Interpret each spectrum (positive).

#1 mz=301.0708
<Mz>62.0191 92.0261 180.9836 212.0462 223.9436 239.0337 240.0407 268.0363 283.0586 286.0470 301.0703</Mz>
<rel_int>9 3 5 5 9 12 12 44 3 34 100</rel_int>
<ion>"" "" "" "C13H8O3+•" "" "" "C14H8O4+•" "C15H8O5+•" "" "C15H10O6+•" "C16H13O6+ (precursor)"</ion>
Assignment: The ion is C16H13O6+. Class: Anthracenes.

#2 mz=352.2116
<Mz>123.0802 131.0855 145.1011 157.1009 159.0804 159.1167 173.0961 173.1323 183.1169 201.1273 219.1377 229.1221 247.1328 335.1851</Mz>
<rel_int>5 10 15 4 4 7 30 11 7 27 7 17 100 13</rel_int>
<ion>"C8H11O+" "C10H11+" "C11H13+" "C12H13+" "C11H11O+" "C12H15+" "C12H13O+" "C13H17+" "C14H15+" "C14H17O+" "C14H19O2+" "" "C15H19O3+" "C19H27O5+ (NH3 lost)"</ion>
Assignment: The ion is C19H30NO5+. Class: Prenol lipids.

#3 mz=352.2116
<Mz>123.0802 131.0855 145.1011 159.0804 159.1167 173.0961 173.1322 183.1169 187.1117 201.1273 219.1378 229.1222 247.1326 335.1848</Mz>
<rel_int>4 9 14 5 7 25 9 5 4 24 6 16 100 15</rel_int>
<ion>"C8H11O+" "C10H11+" "C11H13+" "C11H11O+" "C12H15+" "C12H13O+" "C13H17+" "C14H15+" "" "C14H17O+" "C14H19O2+" "" "C15H19O3+" "C19H27O5+ (NH3 lost)"</ion>
Assignment: The ion is C19H30NO5+. Class: Prenol lipids.

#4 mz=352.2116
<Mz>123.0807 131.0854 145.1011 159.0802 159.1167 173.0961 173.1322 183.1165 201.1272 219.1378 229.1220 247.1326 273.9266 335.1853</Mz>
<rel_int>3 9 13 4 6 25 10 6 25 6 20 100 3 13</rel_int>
<ion>"" "C10H11+" "C11H13+" "" "C12H15+" "C12H13O+" "C13H17+" "C14H15+" "C14H17O+" "C14H19O2+" "" "C15H19O3+" "" "C19H27O5+ (NH3 lost)"</ion>
Assignment: The ion is C19H30NO5+. Class: Prenol lipids.

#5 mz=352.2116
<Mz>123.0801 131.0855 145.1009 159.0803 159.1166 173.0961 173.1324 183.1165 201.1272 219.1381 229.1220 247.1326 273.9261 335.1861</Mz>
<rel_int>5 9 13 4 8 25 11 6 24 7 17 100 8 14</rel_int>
<ion>"C8H11O+" "C10H11+" "C11H13+" "C11H11O+" "C12H15+" "C12H13O+" "C13H17+" "C14H15+" "C14H17O+" "C14H19O2+" "" "C15H19O3+" "" "C19H27O5+ (NH3 lost)"</ion>
Assignment: The ion is C19H30NO5+. Class: Prenol lipids.

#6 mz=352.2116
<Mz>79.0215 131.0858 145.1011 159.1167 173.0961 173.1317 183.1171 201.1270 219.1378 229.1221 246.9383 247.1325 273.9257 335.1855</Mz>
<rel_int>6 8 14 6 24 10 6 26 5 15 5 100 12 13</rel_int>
<ion>"" "C10H11+" "C11H13+" "C12H15+" "C12H13O+" "C13H17+" "C14H15+" "C14H17O+" "C14H19O2+" "" "" "C15H19O3+" "" "C19H27O5+ (NH3 lost)"</ion>
Assignment: The ion is C19H30NO5+. Class: Prenol lipids.

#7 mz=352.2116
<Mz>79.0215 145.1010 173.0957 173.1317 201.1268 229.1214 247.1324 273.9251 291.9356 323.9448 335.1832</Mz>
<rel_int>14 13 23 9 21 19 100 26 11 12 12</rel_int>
<ion>"" "C11H13+" "C12H13O+" "C13H17+" "C14H17O+" "" "C15H19O3+" "" "" "" ""</ion>
Assignment: Ion C19H30NO5+, likely [M+NH4]+ of C19H26O5; structure open. Class: Prenol lipids.
Ranked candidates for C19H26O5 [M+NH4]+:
Arnicolide C, CC(C)C(=O)OC1C2C(CC(C)C3C=CC(=O)C31C)OC(=O)C2C 0.34
not listed 0.66

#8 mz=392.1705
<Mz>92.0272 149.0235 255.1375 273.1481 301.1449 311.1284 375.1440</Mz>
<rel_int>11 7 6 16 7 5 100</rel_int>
<ion>"" "C8H5O3+" "C17H19O2+" "C17H21O3+" "" "C19H19O4+ (CH7NO3 lost)" "C20H23O7+ (NH3 lost)"</ion>
Assignment: Ion C20H26NO7+, likely [M+NH4]+ of C20H22O7; structure open.
Ranked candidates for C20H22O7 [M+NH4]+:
CC1CC2OC34CC(O)CC(C15CC(c1ccoc1)OC5=O)C23COC4=O 0.14
CC1CC2OC(=O)C3CC(=O)CC(C14CC(c1ccoc1)OC4=O)C23CO 0.05
not listed 0.81
